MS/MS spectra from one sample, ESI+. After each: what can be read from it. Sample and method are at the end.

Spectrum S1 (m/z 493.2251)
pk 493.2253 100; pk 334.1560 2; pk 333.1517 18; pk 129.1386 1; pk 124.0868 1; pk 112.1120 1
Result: Likely formula C20H38O12 ([M+Na]+, ion C20H38NaO12+). Another ion of the same compound would help confirm this. Eluted at 94 s.
Peaks:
333.1517 C13H26NaO8+
493.2253 C20H38NaO12+ (precursor)

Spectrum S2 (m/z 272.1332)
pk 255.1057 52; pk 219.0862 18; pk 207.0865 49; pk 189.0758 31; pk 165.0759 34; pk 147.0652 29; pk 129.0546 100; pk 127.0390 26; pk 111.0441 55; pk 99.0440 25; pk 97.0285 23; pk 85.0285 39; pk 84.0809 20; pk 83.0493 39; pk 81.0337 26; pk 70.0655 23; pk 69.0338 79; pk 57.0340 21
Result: Ion formula C9H22NO8+; adduct and structure open. Eluted at 21 s.
Peaks:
57.0340 C3H5O+
69.0338 C4H5O+
81.0337 C5H5O+
83.0493 C5H7O+
85.0285 C4H5O2+
97.0285 C5H5O2+
99.0440 C5H7O2+
111.0441 C6H7O2+
127.0390 C6H7O3+
129.0546 C6H9O3+
147.0652 C6H11O4+
165.0759 C6H13O5+
189.0758 C8H13O5+
207.0865 C8H15O6+
219.0862 C9H15O6+
255.1057 C9H19O8+

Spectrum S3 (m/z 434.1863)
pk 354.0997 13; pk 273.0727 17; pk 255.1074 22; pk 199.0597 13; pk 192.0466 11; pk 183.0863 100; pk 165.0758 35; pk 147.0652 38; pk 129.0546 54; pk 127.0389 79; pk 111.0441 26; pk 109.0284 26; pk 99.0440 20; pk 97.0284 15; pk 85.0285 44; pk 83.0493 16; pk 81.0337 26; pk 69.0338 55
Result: Likely formula C15H28O13 ([M+NH4]+, ion C15H32NO13+). Eluted at 22 s.
Peaks:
69.0338 C4H5O+
81.0337 C5H5O+
83.0493 C5H7O+
85.0285 C4H5O2+
97.0284 C5H5O2+
99.0440 C5H7O2+
109.0284 C6H5O2+
111.0441 C6H7O2+
127.0389 C6H7O3+
129.0546 C6H9O3+
147.0652 C6H11O4+
165.0758 C6H13O5+
183.0863 C6H15O6+
199.0597 C9H11O5+
255.1074 C9H19O8+

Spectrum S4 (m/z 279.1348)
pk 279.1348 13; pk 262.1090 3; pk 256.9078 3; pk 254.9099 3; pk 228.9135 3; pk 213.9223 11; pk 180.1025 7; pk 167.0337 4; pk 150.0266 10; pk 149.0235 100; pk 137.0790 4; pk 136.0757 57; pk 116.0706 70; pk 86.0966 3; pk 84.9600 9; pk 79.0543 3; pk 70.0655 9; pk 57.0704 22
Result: Likely formula C14H18N2O4 ([M+H]+, ion C14H19N2O4+). Eluted at 46 s.
Candidates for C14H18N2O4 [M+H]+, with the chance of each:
tyrosyl-proline, NC(Cc1ccc(O)cc1)C(=O)N1CCCC1C(=O)O: 0.30
none of these: 0.70
Peaks:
57.0704 C4H9+
70.0655 C4H8N+
116.0706 C5H10NO2+
136.0757 C8H10NO+
149.0235 C8H5O3+
180.1025 C10H14NO2+
279.1348 C14H19N2O4+ (precursor)

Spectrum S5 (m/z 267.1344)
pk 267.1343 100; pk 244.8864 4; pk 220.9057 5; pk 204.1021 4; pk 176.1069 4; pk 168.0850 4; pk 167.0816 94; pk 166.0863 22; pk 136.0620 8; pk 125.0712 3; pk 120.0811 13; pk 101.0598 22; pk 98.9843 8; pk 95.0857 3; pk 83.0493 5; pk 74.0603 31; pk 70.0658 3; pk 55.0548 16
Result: Likely formula C13H18N2O4 ([M+H]+, ion C13H19N2O4+). Likely class: Carboxylic acids and derivatives. Eluted at 72 s.
Candidates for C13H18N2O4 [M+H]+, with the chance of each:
H-Thr-Phe-OH, CC(O)C(N)C(=O)NC(Cc1ccccc1)C(=O)O: 0.30
none of these: 0.70
Peaks:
55.0548 C4H7+
74.0603 C3H8NO+
83.0493 C5H7O+
101.0598 C5H9O2+
120.0811 C8H10N+
166.0863 C9H12NO2+
167.0816 C8H11N2O2+
267.1343 C13H19N2O4+ (precursor)

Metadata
Organism or sample type: Rattus norvegicus
MS platform: Q Exactive
Material: feces
Project: ONR RatStudy
Keywords: Sleep Deprivation
